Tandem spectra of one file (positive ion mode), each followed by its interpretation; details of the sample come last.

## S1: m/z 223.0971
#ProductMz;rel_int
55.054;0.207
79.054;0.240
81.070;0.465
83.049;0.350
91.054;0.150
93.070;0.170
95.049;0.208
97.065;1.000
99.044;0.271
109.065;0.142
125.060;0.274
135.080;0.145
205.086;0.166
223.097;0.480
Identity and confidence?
The ion is C12H15O4+. tR 306 s.
Fragment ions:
- 223.097 C12H15O4+ (precursor)
- 205.086 C12H13O3+
- 135.080 C9H11O+
- 125.060 C7H9O2+
- 109.065 C7H9O+
- 99.044 C5H7O2+
- 97.065 C6H9O+
- 95.049 C6H7O+
- 93.070 C7H9+
- 91.054 C7H7+
- 83.049 C5H7O+
- 81.070 C6H9+
- 79.054 C6H7+
- 55.054 C4H7+

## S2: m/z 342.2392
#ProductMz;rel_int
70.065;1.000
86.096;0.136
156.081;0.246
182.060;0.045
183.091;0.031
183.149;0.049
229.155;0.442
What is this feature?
C17H31N3O4, seen as [M+H]+. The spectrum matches diprotin A, CCC(C)C(N)C(=O)N1CCCC1C(=O)NC(C(=O)O)C(C)CC (MSI level 2). No standard was run, so an isomer is possible. Class: Organic acids and derivatives / Carboxylic acids and derivatives. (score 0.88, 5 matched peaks). tR 308 s.
Fragment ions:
- 229.155 C11H21N2O3+
- 183.149 C10H19N2O+
- 86.096 C5H12N+
- 70.065 C4H8N+

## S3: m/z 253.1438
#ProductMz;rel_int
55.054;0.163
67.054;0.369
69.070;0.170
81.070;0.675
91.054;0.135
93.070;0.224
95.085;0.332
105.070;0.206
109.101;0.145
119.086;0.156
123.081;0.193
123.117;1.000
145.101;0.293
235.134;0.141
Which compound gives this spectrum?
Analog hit: a known compound | C=C(C(=O)O)C1CCC2(C)CCCC(=C)C2C1O | [M+H]+ | delta +1.9793 | +O -CH2. Ion C14H21O4+, neutral C14H20O4. The scaffold is a hypothesis. tR 308 s.
Fragment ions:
- 145.101 C11H13+
- 123.117 C9H15+
- 123.081 C8H11O+
- 119.086 C9H11+
- 109.101 C8H13+
- 105.070 C8H9+
- 95.085 C7H11+
- 93.070 C7H9+
- 91.054 C7H7+
- 81.070 C6H9+
- 69.070 C5H9+
- 67.054 C5H7+
- 55.054 C4H7+

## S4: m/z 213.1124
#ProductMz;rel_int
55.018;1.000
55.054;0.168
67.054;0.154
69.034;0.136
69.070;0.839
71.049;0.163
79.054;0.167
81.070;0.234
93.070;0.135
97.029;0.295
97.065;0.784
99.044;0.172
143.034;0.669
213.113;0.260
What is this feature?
The ion is C11H17O4+. tR 310 s.
Fragment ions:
- 213.113 C11H17O4+ (precursor)
- 143.034 C6H7O4+
- 99.044 C5H7O2+
- 97.065 C6H9O+
- 97.029 C5H5O2+
- 93.070 C7H9+
- 81.070 C6H9+
- 79.054 C6H7+
- 71.049 C4H7O+
- 69.070 C5H9+
- 69.034 C4H5O+
- 67.054 C5H7+
- 55.054 C4H7+
- 55.018 C3H3O+

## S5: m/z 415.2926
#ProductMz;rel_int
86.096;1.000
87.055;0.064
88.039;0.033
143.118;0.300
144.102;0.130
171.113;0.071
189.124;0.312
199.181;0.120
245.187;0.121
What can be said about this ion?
Ion C20H39N4O5+, likely [M+H]+ of C20H38N4O5; structure open. tR 311 s.
Fragment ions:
- 199.181 C11H23N2O+
- 189.124 C8H17N2O3+
- 171.113 C8H15N2O2+
- 144.102 C7H14NO2+
- 143.118 C7H15N2O+
- 87.055 C3H7N2O+
- 86.096 C5H12N+

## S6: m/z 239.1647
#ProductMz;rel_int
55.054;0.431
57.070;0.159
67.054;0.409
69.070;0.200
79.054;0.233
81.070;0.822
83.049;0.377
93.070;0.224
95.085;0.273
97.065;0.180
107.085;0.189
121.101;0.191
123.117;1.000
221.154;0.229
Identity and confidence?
The ion is C14H23O3+. tR 312 s.
Fragment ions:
- 221.154 C14H21O2+
- 123.117 C9H15+
- 121.101 C9H13+
- 107.085 C8H11+
- 97.065 C6H9O+
- 95.085 C7H11+
- 93.070 C7H9+
- 83.049 C5H7O+
- 81.070 C6H9+
- 79.054 C6H7+
- 69.070 C5H9+
- 67.054 C5H7+
- 57.070 C4H9+
- 55.054 C4H7+

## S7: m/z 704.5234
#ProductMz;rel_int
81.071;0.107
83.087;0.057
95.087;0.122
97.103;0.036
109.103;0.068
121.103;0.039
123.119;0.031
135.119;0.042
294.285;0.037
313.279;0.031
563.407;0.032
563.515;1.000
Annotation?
The ion is C38H75NO8P+. Class: Glycerophospholipids. tR 318 s.
Fragment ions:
- 563.515 C33H72O4P+

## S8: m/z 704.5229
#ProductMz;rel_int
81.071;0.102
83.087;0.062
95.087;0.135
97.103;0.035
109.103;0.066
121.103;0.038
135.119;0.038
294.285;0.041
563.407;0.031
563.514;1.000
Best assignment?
The ion is C38H75NO8P+. Class: Glycerophospholipids. tR 322 s.
Fragment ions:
- 563.514 C33H72O4P+

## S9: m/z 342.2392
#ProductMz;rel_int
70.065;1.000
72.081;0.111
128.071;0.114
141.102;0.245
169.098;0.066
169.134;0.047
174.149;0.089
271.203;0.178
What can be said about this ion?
Ion C17H32N3O4+, likely [M+H]+ of C17H31N3O4; structure open. tR 323 s.
Fragment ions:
- 174.149 C9H20NO2+
- 169.134 C9H17N2O+
- 169.098 C8H13N2O2+
- 141.102 C7H13N2O+
- 128.071 C6H10NO2+
- 72.081 C4H10N+
- 70.065 C4H8N+
Candidates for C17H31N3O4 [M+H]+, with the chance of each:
- CCCCOC(=O)C(NC(=O)C1CCCN1C(=O)C(C)N)C(C)C (in silico) 0.13
- none of these 0.87

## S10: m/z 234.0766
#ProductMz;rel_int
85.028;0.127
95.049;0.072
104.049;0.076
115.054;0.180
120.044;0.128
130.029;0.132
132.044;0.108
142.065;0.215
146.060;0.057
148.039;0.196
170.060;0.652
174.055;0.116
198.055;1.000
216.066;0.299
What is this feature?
The ion is C12H12NO4+. tR 324 s.
Fragment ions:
- 216.066 C12H10NO3+
- 198.055 C12H8NO2+
- 174.055 C10H8NO2+
- 170.060 C11H8NO+
- 148.039 C8H6NO2+
- 146.060 C9H8NO+
- 142.065 C10H8N+
- 132.044 C8H6NO+
- 120.044 C7H6NO+
- 115.054 C9H7+
- 104.049 C7H6N+
- 95.049 C6H7O+
- 85.028 C4H5O2+

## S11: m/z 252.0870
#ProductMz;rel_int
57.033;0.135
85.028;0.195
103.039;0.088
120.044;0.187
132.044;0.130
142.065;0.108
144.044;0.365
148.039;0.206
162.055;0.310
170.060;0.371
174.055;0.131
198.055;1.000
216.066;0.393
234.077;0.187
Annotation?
The ion is C12H14NO5+. tR 325 s.
Fragment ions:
- 234.077 C12H12NO4+
- 216.066 C12H10NO3+
- 198.055 C12H8NO2+
- 174.055 C10H8NO2+
- 170.060 C11H8NO+
- 162.055 C9H8NO2+
- 148.039 C8H6NO2+
- 144.044 C9H6NO+
- 142.065 C10H8N+
- 132.044 C8H6NO+
- 120.044 C7H6NO+
- 103.039 C4H7O3+
- 85.028 C4H5O2+
- 57.033 C3H5O+
Candidates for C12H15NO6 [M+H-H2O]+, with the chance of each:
- 2-(2,3,4,5-tetrahydroxypent-1-enylamino)benzoic acid, O=C(O)c1ccccc1NC=C(O)C(O)C(O)CO 0.47
- none of these 0.53

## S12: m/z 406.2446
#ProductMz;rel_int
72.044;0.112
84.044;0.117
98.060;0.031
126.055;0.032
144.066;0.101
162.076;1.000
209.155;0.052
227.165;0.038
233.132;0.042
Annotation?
The ion is C19H36NO8+. tR 325 s.
Fragment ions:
- 162.076 C6H12NO4+
- 144.066 C6H10NO3+
- 84.044 C4H6NO+
- 72.044 C3H6NO+

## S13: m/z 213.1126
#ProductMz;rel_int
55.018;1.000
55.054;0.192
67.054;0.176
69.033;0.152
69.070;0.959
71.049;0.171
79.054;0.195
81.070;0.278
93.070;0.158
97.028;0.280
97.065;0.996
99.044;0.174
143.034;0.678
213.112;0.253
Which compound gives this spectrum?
The ion is C11H17O4+. tR 326 s.
Fragment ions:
- 213.112 C11H17O4+ (precursor)
- 143.034 C6H7O4+
- 99.044 C5H7O2+
- 97.065 C6H9O+
- 97.028 C5H5O2+
- 93.070 C7H9+
- 81.070 C6H9+
- 79.054 C6H7+
- 71.049 C4H7O+
- 69.070 C5H9+
- 69.033 C4H5O+
- 67.054 C5H7+
- 55.054 C4H7+
- 55.018 C3H3O+

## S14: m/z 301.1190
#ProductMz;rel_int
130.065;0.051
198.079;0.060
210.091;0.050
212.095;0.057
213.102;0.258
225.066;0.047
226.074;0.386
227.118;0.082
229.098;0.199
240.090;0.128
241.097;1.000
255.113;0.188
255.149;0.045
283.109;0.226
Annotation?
Ion C16H17N2O4+, likely [M+H]+ of C16H16N2O4; structure open. tR 328 s.
Fragment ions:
- 283.109 C16H15N2O3+
- 255.113 C15H15N2O2+
- 241.097 C14H13N2O2+
- 240.090 C14H12N2O2+•
- 229.098 C13H13N2O2+
- 227.118 C14H15N2O+
- 226.074 C13H10N2O2+•
- 225.066 C13H9N2O2+
- 213.102 C13H13N2O+
- 210.091 C14H12NO+
- 130.065 C9H8N+

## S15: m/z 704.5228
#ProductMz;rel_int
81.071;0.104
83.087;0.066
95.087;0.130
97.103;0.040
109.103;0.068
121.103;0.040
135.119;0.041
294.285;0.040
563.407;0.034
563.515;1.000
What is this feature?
The ion is C38H75NO8P+. Class: Glycerophospholipids. tR 330 s.
Fragment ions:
- 563.515 C33H72O4P+

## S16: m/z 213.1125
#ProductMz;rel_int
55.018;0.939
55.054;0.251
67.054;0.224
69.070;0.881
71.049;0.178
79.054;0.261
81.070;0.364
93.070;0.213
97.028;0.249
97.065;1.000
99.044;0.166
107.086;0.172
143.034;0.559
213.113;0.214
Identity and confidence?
The ion is C11H17O4+. tR 333 s.
Fragment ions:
- 213.113 C11H17O4+ (precursor)
- 143.034 C6H7O4+
- 107.086 C8H11+
- 99.044 C5H7O2+
- 97.065 C6H9O+
- 97.028 C5H5O2+
- 93.070 C7H9+
- 81.070 C6H9+
- 79.054 C6H7+
- 71.049 C4H7O+
- 69.070 C5H9+
- 67.054 C5H7+
- 55.054 C4H7+
- 55.018 C3H3O+

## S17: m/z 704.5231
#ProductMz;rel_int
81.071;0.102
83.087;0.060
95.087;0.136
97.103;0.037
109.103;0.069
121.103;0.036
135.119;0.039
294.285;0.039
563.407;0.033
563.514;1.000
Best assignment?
The ion is C38H75NO8P+. Class: Glycerophospholipids. tR 334 s.
Fragment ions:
- 563.514 C33H72O4P+

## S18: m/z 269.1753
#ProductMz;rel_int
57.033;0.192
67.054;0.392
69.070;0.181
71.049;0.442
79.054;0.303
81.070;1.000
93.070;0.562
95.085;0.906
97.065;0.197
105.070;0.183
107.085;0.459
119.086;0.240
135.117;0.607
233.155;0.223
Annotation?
The ion is C15H25O4+. tR 335 s.
Fragment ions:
- 135.117 C10H15+
- 119.086 C9H11+
- 107.085 C8H11+
- 105.070 C8H9+
- 97.065 C6H9O+
- 95.085 C7H11+
- 93.070 C7H9+
- 81.070 C6H9+
- 79.054 C6H7+
- 71.049 C4H7O+
- 69.070 C5H9+
- 67.054 C5H7+
- 57.033 C3H5O+

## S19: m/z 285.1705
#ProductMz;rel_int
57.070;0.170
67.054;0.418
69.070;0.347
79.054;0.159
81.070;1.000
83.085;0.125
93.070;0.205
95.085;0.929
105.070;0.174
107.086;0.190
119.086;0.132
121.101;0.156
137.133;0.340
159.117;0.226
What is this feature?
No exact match. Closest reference: 1,5,9-trihydroxy-5,7,7-trimethyl-4,5a,6,8,8a,9-hexahydro-1H-azuleno[5,6-c]furan-3-one, CC1(C)CC2C(O)C3=C(CC(C)(O)C2C1)C(=O)OC3O ([M+H]+ 283.1540), shifted by +2.0157 (+H2). Formula C15H24O5, [M+H]+. The scaffold is a hypothesis. tR 339 s.
Fragment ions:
- 159.117 C12H15+
- 137.133 C10H17+
- 121.101 C9H13+
- 119.086 C9H11+
- 107.086 C8H11+
- 105.070 C8H9+
- 95.085 C7H11+
- 93.070 C7H9+
- 83.085 C6H11+
- 81.070 C6H9+
- 79.054 C6H7+
- 69.070 C5H9+
- 67.054 C5H7+
- 57.070 C4H9+

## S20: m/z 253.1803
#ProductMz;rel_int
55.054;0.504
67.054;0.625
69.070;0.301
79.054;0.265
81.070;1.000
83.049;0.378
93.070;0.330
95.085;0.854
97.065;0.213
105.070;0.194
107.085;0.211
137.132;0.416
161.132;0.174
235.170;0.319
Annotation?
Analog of b-Caryophyllene oxide (C=C1CCC2OC2(C)CCC2C1CC2(C)C); mass difference +31.9898, +O2. Likely C15H24O3, observed as [M+H]+. Likely change: two more oxygens. Treat the relationship as a lead only. tR 342 s.
Fragment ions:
- 235.170 C15H23O2+
- 161.132 C12H17+
- 137.132 C10H17+
- 107.085 C8H11+
- 105.070 C8H9+
- 97.065 C6H9O+
- 95.085 C7H11+
- 93.070 C7H9+
- 83.049 C5H7O+
- 81.070 C6H9+
- 79.054 C6H7+
- 69.070 C5H9+
- 67.054 C5H7+
- 55.054 C4H7+

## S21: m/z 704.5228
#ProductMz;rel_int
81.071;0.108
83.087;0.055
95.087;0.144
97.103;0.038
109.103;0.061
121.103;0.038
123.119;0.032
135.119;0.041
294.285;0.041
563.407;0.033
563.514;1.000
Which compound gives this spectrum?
The ion is C38H75NO8P+. Class: Glycerophospholipids. tR 343 s.
Fragment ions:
- 563.514 C33H72O4P+

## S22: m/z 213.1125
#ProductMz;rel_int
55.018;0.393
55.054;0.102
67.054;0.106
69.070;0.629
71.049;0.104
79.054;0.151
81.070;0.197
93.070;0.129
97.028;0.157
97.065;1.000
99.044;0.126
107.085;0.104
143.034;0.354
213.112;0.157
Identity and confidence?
The ion is C11H17O4+. tR 343 s.
Fragment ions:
- 213.112 C11H17O4+ (precursor)
- 143.034 C6H7O4+
- 107.085 C8H11+
- 99.044 C5H7O2+
- 97.065 C6H9O+
- 97.028 C5H5O2+
- 93.070 C7H9+
- 81.070 C6H9+
- 79.054 C6H7+
- 71.049 C4H7O+
- 69.070 C5H9+
- 67.054 C5H7+
- 55.054 C4H7+
- 55.018 C3H3O+

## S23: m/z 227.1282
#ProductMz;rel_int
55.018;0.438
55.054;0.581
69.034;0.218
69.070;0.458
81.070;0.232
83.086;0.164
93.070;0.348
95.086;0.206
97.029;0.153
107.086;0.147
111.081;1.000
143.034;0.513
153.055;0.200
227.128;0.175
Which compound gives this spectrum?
The ion is C12H19O4+. tR 344 s.
Fragment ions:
- 227.128 C12H19O4+ (precursor)
- 153.055 C8H9O3+
- 143.034 C6H7O4+
- 111.081 C7H11O+
- 107.086 C8H11+
- 97.029 C5H5O2+
- 95.086 C7H11+
- 93.070 C7H9+
- 83.086 C6H11+
- 81.070 C6H9+
- 69.070 C5H9+
- 69.034 C4H5O+
- 55.054 C4H7+
- 55.018 C3H3O+

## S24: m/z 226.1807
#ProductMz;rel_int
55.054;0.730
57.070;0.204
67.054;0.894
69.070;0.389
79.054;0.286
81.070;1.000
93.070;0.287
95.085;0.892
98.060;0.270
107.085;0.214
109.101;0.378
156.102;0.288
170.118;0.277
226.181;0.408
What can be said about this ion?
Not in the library, but it fragments like menthone (CC1CCC(C(C)C)C(=O)C1) offset by +71.0371 = +C3H5NO. So [M+H]+ of C13H23NO2. Treat the relationship as a lead only. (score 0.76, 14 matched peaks). tR 346 s.
Fragment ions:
- 226.181 C13H24NO2+ (precursor)
- 109.101 C8H13+
- 107.085 C8H11+
- 95.085 C7H11+
- 93.070 C7H9+
- 81.070 C6H9+
- 79.054 C6H7+
- 69.070 C5H9+
- 67.054 C5H7+
- 57.070 C4H9+
- 55.054 C4H7+

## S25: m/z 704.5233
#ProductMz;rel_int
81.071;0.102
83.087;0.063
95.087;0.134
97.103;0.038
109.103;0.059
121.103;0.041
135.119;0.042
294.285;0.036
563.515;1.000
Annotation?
The ion is C38H75NO8P+. Class: Glycerophospholipids. tR 347 s.
Fragment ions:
- 563.515 C33H72O4P+

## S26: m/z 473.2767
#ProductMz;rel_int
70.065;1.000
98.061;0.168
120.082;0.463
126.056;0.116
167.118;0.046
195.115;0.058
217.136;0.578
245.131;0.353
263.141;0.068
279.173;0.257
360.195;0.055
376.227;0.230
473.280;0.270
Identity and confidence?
Ion C25H37N4O5+, likely [M+H]+ of C25H36N4O5; structure open. Class: Polypeptides. tR 347 s.
Fragment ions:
- 473.280 C25H37N4O5+ (precursor)
- 376.227 C23H28N4O+•
- 360.195 C24H26NO2+
- 279.173 C20H23O+
- 167.118 C9H15N2O+
- 126.056 C6H8NO2+
- 120.082 C8H10N+
- 98.061 C5H8NO+
- 70.065 C4H8N+
Candidates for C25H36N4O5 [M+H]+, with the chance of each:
- CC(C)CC(NC(=O)C(Cc1ccccc1)NC(=O)C1CCCN1C(=O)C1CCCN1)C(=O)O (in silico) 0.16
- CCC(C)C(NC(=O)C(Cc1ccccc1)NC(=O)C1CCCN1C(=O)C1CCCN1)C(=O)O (in silico) 0.07
- none of these 0.77

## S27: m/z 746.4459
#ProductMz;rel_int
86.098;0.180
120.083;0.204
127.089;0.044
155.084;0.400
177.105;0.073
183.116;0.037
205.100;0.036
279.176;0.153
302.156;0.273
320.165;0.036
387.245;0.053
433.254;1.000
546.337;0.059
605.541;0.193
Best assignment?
Unassigned. tR 348 s.

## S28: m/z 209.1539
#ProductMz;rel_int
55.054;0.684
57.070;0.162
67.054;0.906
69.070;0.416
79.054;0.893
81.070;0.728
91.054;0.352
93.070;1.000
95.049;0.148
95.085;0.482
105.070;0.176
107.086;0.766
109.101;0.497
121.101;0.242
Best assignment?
The ion is C13H21O2+. tR 351 s.
Fragment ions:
- 121.101 C9H13+
- 109.101 C8H13+
- 107.086 C8H11+
- 105.070 C8H9+
- 95.085 C7H11+
- 95.049 C6H7O+
- 93.070 C7H9+
- 91.054 C7H7+
- 81.070 C6H9+
- 79.054 C6H7+
- 69.070 C5H9+
- 67.054 C5H7+
- 57.070 C4H9+
- 55.054 C4H7+

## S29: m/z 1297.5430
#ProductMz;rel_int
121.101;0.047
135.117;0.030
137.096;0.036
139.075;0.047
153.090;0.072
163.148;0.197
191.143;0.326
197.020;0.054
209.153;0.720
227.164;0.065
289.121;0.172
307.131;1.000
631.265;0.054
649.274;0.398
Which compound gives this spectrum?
No annotation. tR 352 s.

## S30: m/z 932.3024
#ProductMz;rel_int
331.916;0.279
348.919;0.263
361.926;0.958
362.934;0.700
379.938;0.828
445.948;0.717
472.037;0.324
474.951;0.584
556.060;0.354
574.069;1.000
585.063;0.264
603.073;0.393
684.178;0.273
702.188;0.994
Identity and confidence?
Unknown. tR 353 s.

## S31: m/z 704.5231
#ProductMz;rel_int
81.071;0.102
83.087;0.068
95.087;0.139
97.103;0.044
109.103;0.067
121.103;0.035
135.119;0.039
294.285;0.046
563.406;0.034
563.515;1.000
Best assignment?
The ion is C38H75NO8P+. Class: Glycerophospholipids. tR 353 s.
Fragment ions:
- 563.515 C33H72O4P+

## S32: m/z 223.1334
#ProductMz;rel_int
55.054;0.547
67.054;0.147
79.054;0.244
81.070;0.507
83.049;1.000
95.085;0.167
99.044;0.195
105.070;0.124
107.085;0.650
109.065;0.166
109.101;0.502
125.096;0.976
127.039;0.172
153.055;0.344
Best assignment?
The ion is C13H19O3+. tR 353 s.
Fragment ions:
- 153.055 C8H9O3+
- 127.039 C6H7O3+
- 125.096 C8H13O+
- 109.101 C8H13+
- 109.065 C7H9O+
- 107.085 C8H11+
- 105.070 C8H9+
- 99.044 C5H7O2+
- 95.085 C7H11+
- 83.049 C5H7O+
- 81.070 C6H9+
- 79.054 C6H7+
- 67.054 C5H7+
- 55.054 C4H7+

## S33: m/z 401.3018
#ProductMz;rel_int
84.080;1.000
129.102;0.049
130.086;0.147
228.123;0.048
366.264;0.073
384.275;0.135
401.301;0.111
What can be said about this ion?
Ion C21H41N2O5+, likely [M+H]+ of C21H40N2O5; structure open. Class: Carboxylic acids and derivatives. tR 358 s.
Fragment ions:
- 401.301 C21H41N2O5+ (precursor)
- 384.275 C21H38NO5+
- 366.264 C21H36NO4+
- 228.123 C11H18NO4+
- 130.086 C6H12NO2+
- 129.102 C6H13N2O+
- 84.080 C5H10N+
Candidates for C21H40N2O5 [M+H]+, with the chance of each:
- NCCCCC(NC(=O)CCCCCCCCCCCCCC(=O)O)C(=O)O (in silico) 0.13
- CCCCCCCCCCCC(=O)OCCC(=O)NC(CCCCN)C(=O)O (in silico) 0.03
- none of these 0.84

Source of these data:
Organism: Streptomyces coelicolor
Mass spectrometer: Orbitrap ID-X
Preparation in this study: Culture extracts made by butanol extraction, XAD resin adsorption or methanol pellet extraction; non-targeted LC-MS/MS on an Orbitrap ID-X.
Sample metadata: extract: butanol; method: Orbitrap ID-X LC-MS/MS
Data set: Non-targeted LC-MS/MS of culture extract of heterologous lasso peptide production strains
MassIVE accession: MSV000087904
